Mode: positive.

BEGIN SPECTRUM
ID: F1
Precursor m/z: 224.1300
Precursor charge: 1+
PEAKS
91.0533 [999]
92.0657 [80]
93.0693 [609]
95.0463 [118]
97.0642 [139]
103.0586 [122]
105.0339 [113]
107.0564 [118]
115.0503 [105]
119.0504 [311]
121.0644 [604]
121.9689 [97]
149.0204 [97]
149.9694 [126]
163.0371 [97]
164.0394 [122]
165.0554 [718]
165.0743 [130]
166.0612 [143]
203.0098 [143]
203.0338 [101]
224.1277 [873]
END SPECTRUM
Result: Composition C12H18NO3+; not identified further. Estimated probability 0.98. Observed at 1109 s.
Peak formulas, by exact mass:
  165.0554 C9H9O3+ (C3H9N lost)
  121.0644 C8H9O+ (C4H9NO2 lost)
  119.0504 C8H7O+ (C4H11NO2 lost)
  105.0339 C7H5O+ (C5H13NO2 lost)
  97.0642 C6H9O+ (C6H9NO2 lost)
  93.0693 C7H9+ (C5H9NO3 lost)
  91.0533 C7H7+ (C5H11NO3 lost)

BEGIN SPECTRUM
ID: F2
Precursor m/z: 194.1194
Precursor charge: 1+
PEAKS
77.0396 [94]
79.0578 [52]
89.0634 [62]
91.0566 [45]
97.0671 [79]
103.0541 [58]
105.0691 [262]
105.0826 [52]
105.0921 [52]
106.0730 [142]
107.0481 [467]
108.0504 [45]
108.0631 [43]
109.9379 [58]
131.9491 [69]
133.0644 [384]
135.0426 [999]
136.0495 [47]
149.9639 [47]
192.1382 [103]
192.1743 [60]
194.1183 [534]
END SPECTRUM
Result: Composition C11H16NO2+; not identified further. Estimated probability 1.00. Observed at 854 s.
Peak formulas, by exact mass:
  194.1183 precursor
  135.0426 C8H7O2+ (C3H9N lost)
  133.0644 C9H9O+ (C2H7NO lost)
  107.0481 C7H7O+ (C4H9NO lost)
  105.0921 C5H13O2+ (C6H3N lost)
  105.0691 C8H9+ (C3H7NO2 lost)
  103.0541 C8H7+ (C3H9NO2 lost)
  77.0396 C6H5+ (C5H11NO2 lost)

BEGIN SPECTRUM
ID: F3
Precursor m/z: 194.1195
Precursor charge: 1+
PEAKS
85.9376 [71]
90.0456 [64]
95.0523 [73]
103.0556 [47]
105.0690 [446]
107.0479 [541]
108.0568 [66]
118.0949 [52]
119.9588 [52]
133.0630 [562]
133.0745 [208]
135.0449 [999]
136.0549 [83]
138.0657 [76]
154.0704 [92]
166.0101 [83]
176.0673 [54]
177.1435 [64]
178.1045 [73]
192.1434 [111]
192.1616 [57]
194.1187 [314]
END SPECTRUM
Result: Composition C11H16NO2+; not identified further. Estimated probability 1.00. Observed at 885 s.
Peak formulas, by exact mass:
  194.1187 precursor
  135.0449 C8H7O2+ (C3H9N lost)
  107.0479 C7H7O+ (C4H9NO lost)
  105.0690 C8H9+ (C3H7NO2 lost)
  103.0556 C8H7+ (C3H9NO2 lost)

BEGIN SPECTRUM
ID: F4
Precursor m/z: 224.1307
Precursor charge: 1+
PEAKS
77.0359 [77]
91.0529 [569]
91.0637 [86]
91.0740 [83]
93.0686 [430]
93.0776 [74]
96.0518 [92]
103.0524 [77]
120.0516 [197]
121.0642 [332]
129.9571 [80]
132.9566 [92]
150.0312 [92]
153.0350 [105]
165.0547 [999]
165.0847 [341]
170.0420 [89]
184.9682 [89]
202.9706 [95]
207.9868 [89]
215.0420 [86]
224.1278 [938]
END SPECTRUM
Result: Composition C12H18NO3+; not identified further. Estimated probability 0.96. Observed at 1129 s.
Peak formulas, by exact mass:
  224.1278 precursor
  165.0547 C9H9O3+ (C3H9N lost)
  121.0642 C8H9O+ (C4H9NO2 lost)
  93.0686 C7H9+ (C5H9NO3 lost)
  91.0740 C4H11O2+ (C8H7NO lost)
  91.0529 C7H7+ (C5H11NO3 lost)

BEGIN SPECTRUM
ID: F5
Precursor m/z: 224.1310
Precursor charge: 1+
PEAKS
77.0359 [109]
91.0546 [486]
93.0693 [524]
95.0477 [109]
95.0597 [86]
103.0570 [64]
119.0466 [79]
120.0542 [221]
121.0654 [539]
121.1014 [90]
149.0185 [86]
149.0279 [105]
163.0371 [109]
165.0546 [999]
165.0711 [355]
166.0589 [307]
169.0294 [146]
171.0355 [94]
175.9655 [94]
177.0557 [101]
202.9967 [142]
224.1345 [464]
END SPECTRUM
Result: Composition C12H18NO3+; not identified further. Estimated probability 0.94. Observed at 1120 s.
Peak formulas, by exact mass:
  165.0546 C9H9O3+ (C3H9N lost)
  121.1014 C9H13+ (C3H5NO3 lost)
  121.0654 C8H9O+ (C4H9NO2 lost)
  95.0477 C6H7O+ (C6H11NO2 lost)
  93.0693 C7H9+ (C5H9NO3 lost)
  91.0546 C7H7+ (C5H11NO3 lost)

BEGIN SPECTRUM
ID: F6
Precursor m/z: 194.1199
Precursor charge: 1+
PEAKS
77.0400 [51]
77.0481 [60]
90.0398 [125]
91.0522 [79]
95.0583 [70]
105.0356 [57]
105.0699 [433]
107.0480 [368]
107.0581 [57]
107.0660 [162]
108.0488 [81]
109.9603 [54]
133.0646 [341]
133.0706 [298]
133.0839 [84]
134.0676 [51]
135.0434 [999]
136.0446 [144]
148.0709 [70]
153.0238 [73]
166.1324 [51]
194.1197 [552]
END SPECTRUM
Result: Composition C11H16NO2+; not identified further. Estimated probability 1.00. Observed at 954 s.
Peak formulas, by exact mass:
  194.1197 precursor
  135.0434 C8H7O2+ (C3H9N lost)
  133.0646 C9H9O+ (C2H7NO lost)
  107.0480 C7H7O+ (C4H9NO lost)
  105.0699 C8H9+ (C3H7NO2 lost)
  77.0400 C6H5+ (C5H11NO2 lost)

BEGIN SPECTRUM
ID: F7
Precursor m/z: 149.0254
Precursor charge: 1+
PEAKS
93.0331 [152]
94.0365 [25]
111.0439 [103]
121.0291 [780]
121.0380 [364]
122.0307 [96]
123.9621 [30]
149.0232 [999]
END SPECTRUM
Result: Composition C8H5O3+; not identified further. May be an in-source fragment. Estimated probability 0.91. Observed at 862 s.
Peak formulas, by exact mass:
  149.0232 precursor
  121.0291 C7H5O2+ (CO lost)
  93.0331 C6H5O+ (C2O2 lost)

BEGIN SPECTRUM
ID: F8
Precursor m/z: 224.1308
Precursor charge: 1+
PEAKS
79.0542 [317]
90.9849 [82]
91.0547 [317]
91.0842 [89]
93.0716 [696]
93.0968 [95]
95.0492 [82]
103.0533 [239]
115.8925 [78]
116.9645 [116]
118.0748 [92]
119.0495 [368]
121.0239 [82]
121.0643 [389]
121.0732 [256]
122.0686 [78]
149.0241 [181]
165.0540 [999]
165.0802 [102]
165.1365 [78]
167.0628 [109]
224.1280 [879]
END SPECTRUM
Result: Composition C12H18NO3+; not identified further. Estimated probability 1.00. Observed at 1146 s.
Peak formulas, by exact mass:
  224.1280 precursor
  165.0540 C9H9O3+ (C3H9N lost)
  121.0643 C8H9O+ (C4H9NO2 lost)
  119.0495 C8H7O+ (C4H11NO2 lost)
  103.0533 C8H7+ (C4H11NO3 lost)
  95.0492 C6H7O+ (C6H11NO2 lost)
  93.0716 C7H9+ (C5H9NO3 lost)
  91.0547 C7H7+ (C5H11NO3 lost)
  79.0542 C6H7+ (C6H11NO3 lost)

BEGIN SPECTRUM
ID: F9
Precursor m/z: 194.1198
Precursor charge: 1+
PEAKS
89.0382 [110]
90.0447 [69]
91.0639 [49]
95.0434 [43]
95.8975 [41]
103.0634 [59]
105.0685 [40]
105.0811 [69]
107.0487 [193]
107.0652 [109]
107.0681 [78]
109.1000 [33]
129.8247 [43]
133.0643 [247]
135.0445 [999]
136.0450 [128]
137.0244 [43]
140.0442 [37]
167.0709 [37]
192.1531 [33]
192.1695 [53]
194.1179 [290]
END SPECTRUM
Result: Composition C11H16NO2+; not identified further. Estimated probability 0.98. Observed at 916 s.
Peak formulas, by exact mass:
  194.1179 precursor
  135.0445 C8H7O2+ (C3H9N lost)
  133.0643 C9H9O+ (C2H7NO lost)
  107.0487 C7H7O+ (C4H9NO lost)
  89.0382 C7H5+ (C4H11NO2 lost)

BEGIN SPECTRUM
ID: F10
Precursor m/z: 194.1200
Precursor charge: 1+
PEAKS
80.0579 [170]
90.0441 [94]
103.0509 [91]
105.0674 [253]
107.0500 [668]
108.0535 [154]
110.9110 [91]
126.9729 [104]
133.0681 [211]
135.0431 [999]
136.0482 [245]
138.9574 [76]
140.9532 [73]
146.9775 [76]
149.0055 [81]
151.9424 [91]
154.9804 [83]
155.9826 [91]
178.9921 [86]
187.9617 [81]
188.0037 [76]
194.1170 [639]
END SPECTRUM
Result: Composition C11H16NO2+; not identified further. Estimated probability 0.97. Observed at 1028 s.
Peak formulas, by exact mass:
  135.0431 C8H7O2+ (C3H9N lost)
  107.0500 C7H7O+ (C4H9NO lost)

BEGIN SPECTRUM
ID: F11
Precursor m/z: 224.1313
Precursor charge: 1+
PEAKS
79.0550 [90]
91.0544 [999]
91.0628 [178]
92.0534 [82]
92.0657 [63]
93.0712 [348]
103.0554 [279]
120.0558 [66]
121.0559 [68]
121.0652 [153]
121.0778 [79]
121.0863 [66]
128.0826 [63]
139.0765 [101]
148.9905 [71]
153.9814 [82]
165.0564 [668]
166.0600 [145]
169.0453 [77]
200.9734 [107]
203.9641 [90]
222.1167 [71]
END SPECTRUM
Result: Composition C12H18NO3+; not identified further. Estimated probability 0.92. Observed at 1154 s.
Peak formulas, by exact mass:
  165.0564 C9H9O3+ (C3H9N lost)
  139.0765 C8H11O2+ (C4H7NO lost)
  121.0863 C5H13O3+ (C7H5N lost)
  121.0652 C8H9O+ (C4H9NO2 lost)
  103.0554 C8H7+ (C4H11NO3 lost)
  93.0712 C7H9+ (C5H9NO3 lost)
  91.0544 C7H7+ (C5H11NO3 lost)
  79.0550 C6H7+ (C6H11NO3 lost)

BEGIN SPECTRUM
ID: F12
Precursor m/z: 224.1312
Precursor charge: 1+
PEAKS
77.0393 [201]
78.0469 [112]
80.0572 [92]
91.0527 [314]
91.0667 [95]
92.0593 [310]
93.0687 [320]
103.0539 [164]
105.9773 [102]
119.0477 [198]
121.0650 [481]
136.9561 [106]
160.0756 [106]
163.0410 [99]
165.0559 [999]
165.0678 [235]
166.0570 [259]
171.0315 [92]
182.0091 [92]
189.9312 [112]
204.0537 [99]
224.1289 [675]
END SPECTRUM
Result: Composition C12H18NO3+; not identified further. Estimated probability 0.93. Observed at 1152 s.
Peak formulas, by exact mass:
  224.1289 precursor
  165.0559 C9H9O3+ (C3H9N lost)
  160.0756 C10H10NO+ (C2H8O2 lost)
  121.0650 C8H9O+ (C4H9NO2 lost)
  119.0477 C8H7O+ (C4H11NO2 lost)
  103.0539 C8H7+ (C4H11NO3 lost)
  93.0687 C7H9+ (C5H9NO3 lost)
  91.0527 C7H7+ (C5H11NO3 lost)
  77.0393 C6H5+ (C6H13NO3 lost)

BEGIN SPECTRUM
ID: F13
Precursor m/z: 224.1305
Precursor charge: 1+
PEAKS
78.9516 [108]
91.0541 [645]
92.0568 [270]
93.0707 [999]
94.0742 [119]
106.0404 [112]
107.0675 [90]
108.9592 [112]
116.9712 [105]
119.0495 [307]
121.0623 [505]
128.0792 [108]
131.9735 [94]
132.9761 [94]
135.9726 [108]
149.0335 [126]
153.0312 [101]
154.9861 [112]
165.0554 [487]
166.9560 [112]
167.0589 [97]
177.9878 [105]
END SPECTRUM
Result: Composition C12H18NO3+; not identified further. Estimated probability 0.95. Observed at 1089 s.
Peak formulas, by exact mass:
  165.0554 C9H9O3+ (C3H9N lost)
  119.0495 C8H7O+ (C4H11NO2 lost)
  93.0707 C7H9+ (C5H9NO3 lost)
  91.0541 C7H7+ (C5H11NO3 lost)

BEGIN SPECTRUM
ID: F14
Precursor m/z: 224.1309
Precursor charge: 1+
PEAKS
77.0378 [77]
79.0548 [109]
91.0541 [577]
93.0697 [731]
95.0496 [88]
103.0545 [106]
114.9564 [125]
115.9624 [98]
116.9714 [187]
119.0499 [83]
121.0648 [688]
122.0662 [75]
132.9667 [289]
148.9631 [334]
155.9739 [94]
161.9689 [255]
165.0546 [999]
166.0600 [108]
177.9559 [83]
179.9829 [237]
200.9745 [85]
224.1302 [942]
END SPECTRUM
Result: Composition C12H18NO3+; not identified further. Estimated probability 1.00. Observed at 1017 s.
Peak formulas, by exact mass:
  224.1302 precursor
  165.0546 C9H9O3+ (C3H9N lost)
  121.0648 C8H9O+ (C4H9NO2 lost)
  119.0499 C8H7O+ (C4H11NO2 lost)
  103.0545 C8H7+ (C4H11NO3 lost)
  95.0496 C6H7O+ (C6H11NO2 lost)
  93.0697 C7H9+ (C5H9NO3 lost)
  91.0541 C7H7+ (C5H11NO3 lost)
  79.0548 C6H7+ (C6H11NO3 lost)
  77.0378 C6H5+ (C6H13NO3 lost)

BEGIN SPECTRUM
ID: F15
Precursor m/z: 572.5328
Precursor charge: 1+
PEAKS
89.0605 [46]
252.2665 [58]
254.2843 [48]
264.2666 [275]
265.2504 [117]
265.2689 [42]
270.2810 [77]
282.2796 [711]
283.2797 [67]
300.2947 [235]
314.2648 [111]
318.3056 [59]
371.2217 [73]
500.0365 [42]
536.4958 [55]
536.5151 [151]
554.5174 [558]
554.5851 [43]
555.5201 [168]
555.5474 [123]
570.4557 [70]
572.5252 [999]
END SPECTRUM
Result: Ion C34H70NO5+, likely [M+H]+ of C34H69NO5; structure open. Class: Sphingolipids. Estimated probability 0.94. Observed at 925 s.
Peak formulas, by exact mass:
  572.5252 precursor
  554.5174 C34H68NO4+ (H2O lost)
  282.2796 C18H36NO+
  270.2810 C17H36NO+
  265.2504 C18H33O+
  264.2666 C18H34N+
  254.2843 C17H36N+
  252.2665 C17H34N+

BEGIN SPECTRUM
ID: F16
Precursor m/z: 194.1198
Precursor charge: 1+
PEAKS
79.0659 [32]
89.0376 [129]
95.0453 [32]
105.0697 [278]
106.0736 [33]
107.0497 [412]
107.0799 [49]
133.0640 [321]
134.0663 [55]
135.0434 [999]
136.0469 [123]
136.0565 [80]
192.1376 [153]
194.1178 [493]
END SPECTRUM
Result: Composition C11H16NO2+; not identified further. Estimated probability 0.99. Observed at 1008 s.
Peak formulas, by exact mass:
  194.1178 precursor
  135.0434 C8H7O2+ (C3H9N lost)
  133.0640 C9H9O+ (C2H7NO lost)
  107.0497 C7H7O+ (C4H9NO lost)
  105.0697 C8H9+ (C3H7NO2 lost)
  89.0376 C7H5+ (C4H11NO2 lost)

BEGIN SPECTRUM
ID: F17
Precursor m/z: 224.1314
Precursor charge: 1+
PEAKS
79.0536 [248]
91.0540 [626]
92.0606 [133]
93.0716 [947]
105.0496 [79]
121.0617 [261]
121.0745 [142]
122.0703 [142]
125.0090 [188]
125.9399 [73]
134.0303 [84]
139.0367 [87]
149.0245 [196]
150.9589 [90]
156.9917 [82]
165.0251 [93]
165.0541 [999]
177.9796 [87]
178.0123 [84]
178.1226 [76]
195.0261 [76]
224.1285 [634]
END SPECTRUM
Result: Composition C12H18NO3+; not identified further. Estimated probability 0.90. Observed at 1144 s.
Peak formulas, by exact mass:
  224.1285 precursor
  178.1226 C11H16NO+ (CH2O2 lost)
  165.0541 C9H9O3+ (C3H9N lost)
  93.0716 C7H9+ (C5H9NO3 lost)
  91.0540 C7H7+ (C5H11NO3 lost)
  79.0536 C6H7+ (C6H11NO3 lost)

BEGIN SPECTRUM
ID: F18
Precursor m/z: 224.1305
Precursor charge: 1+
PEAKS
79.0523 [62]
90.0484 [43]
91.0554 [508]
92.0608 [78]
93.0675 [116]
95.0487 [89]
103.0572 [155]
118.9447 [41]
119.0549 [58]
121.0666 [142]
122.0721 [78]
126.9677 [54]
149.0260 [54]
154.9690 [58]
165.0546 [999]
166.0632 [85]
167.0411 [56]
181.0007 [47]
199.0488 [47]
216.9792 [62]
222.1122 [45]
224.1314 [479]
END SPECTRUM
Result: Composition C12H18NO3+; not identified further. Estimated probability 0.98. Observed at 1074 s.
Peak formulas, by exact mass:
  165.0546 C9H9O3+ (C3H9N lost)
  121.0666 C8H9O+ (C4H9NO2 lost)
  95.0487 C6H7O+ (C6H11NO2 lost)
  91.0554 C7H7+ (C5H11NO3 lost)

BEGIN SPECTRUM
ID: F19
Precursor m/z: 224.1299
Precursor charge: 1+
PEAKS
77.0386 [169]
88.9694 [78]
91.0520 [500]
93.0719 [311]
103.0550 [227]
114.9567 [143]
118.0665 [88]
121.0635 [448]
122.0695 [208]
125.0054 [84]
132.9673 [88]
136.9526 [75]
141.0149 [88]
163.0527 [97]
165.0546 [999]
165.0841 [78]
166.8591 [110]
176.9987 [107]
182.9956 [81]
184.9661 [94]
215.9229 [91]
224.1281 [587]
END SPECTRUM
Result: Composition C12H18NO3+; not identified further. Estimated probability 0.99. Observed at 1107 s.
Peak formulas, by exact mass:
  224.1281 precursor
  165.0546 C9H9O3+ (C3H9N lost)
  121.0635 C8H9O+ (C4H9NO2 lost)
  118.0665 C8H8N+ (C4H10O3 lost)
  103.0550 C8H7+ (C4H11NO3 lost)
  93.0719 C7H9+ (C5H9NO3 lost)
  77.0386 C6H5+ (C6H13NO3 lost)

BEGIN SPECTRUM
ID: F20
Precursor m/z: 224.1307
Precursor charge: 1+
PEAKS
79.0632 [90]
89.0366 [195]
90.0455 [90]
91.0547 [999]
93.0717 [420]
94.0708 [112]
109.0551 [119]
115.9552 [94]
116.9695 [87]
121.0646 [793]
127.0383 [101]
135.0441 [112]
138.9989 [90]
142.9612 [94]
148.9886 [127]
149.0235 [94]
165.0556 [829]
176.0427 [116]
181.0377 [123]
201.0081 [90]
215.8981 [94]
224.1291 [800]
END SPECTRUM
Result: Composition C12H18NO3+; not identified further. Estimated probability 0.97. Observed at 1126 s.
Peak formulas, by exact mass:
  224.1291 precursor
  165.0556 C9H9O3+ (C3H9N lost)
  135.0441 C8H7O2+ (C4H11NO lost)
  127.0383 C6H7O3+ (C6H11N lost)
  121.0646 C8H9O+ (C4H9NO2 lost)
  93.0717 C7H9+ (C5H9NO3 lost)
  91.0547 C7H7+ (C5H11NO3 lost)

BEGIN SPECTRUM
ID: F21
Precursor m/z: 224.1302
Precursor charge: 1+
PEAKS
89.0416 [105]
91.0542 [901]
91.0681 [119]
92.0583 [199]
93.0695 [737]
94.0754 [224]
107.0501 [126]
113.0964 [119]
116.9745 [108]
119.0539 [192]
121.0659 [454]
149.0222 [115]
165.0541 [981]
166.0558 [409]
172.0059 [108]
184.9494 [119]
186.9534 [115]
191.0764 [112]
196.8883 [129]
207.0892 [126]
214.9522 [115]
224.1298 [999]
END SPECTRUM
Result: Composition C12H18NO3+; not identified further. Estimated probability 0.94. Observed at 1160 s.
Peak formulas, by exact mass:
  224.1298 precursor
  165.0541 C9H9O3+ (C3H9N lost)
  121.0659 C8H9O+ (C4H9NO2 lost)
  113.0964 C7H13O+ (C5H5NO2 lost)
  107.0501 C7H7O+ (C5H11NO2 lost)
  93.0695 C7H9+ (C5H9NO3 lost)
  91.0542 C7H7+ (C5H11NO3 lost)

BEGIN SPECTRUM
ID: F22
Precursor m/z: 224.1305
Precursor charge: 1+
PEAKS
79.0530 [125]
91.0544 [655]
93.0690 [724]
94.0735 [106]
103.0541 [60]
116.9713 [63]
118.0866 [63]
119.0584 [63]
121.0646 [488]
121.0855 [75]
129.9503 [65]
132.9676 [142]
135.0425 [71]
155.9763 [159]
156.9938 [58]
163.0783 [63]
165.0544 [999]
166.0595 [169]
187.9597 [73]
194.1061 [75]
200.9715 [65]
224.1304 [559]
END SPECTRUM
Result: Composition C12H18NO3+; not identified further. Estimated probability 1.00. Observed at 825 s.
Peak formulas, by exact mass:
  224.1304 precursor
  165.0544 C9H9O3+ (C3H9N lost)
  135.0425 C8H7O2+ (C4H11NO lost)
  121.0855 C5H13O3+ (C7H5N lost)
  121.0646 C8H9O+ (C4H9NO2 lost)
  118.0866 C5H12NO2+ (C7H6O lost)
  103.0541 C8H7+ (C4H11NO3 lost)
  93.0690 C7H9+ (C5H9NO3 lost)
  91.0544 C7H7+ (C5H11NO3 lost)
  79.0530 C6H7+ (C6H11NO3 lost)

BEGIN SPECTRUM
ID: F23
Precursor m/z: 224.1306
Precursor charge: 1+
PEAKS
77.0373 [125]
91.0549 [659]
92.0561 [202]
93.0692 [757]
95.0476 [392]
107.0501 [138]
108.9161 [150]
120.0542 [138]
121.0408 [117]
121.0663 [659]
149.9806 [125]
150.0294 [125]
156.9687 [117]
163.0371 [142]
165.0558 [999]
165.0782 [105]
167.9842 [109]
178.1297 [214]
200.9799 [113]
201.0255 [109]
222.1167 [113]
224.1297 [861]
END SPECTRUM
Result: Composition C12H18NO3+; not identified further. Estimated probability 0.96. Observed at 1084 s.
Peak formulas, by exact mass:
  224.1297 precursor
  165.0558 C9H9O3+ (C3H9N lost)
  121.0663 C8H9O+ (C4H9NO2 lost)
  107.0501 C7H7O+ (C5H11NO2 lost)
  95.0476 C6H7O+ (C6H11NO2 lost)
  93.0692 C7H9+ (C5H9NO3 lost)
  91.0549 C7H7+ (C5H11NO3 lost)
  77.0373 C6H5+ (C6H13NO3 lost)

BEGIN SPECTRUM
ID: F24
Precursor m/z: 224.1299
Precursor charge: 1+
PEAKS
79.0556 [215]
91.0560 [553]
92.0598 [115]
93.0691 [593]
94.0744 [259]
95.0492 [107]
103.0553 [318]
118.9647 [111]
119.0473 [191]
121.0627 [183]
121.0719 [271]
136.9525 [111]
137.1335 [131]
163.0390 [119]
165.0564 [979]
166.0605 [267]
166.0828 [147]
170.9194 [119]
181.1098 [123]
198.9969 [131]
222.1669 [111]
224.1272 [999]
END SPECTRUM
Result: Composition C12H18NO3+; not identified further. Estimated probability 0.94. Observed at 1138 s.
Peak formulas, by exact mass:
  224.1272 precursor
  165.0564 C9H9O3+ (C3H9N lost)
  137.1335 C10H17+ (C2HNO3 lost)
  103.0553 C8H7+ (C4H11NO3 lost)
  95.0492 C6H7O+ (C6H11NO2 lost)
  93.0691 C7H9+ (C5H9NO3 lost)
  91.0560 C7H7+ (C5H11NO3 lost)
  79.0556 C6H7+ (C6H11NO3 lost)

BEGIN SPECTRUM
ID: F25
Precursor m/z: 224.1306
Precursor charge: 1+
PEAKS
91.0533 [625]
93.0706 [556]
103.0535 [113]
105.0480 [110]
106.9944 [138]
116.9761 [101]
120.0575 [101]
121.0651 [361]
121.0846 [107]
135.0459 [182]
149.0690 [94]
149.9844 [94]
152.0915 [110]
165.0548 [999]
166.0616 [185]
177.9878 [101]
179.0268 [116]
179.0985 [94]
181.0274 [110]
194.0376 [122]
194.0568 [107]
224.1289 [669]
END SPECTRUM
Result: Composition C12H18NO3+; not identified further. Estimated probability 0.92. Observed at 1117 s.
Peak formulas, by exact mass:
  224.1289 precursor
  165.0548 C9H9O3+ (C3H9N lost)
  135.0459 C8H7O2+ (C4H11NO lost)
  121.0846 C5H13O3+ (C7H5N lost)
  121.0651 C8H9O+ (C4H9NO2 lost)
  103.0535 C8H7+ (C4H11NO3 lost)
  93.0706 C7H9+ (C5H9NO3 lost)
  91.0533 C7H7+ (C5H11NO3 lost)
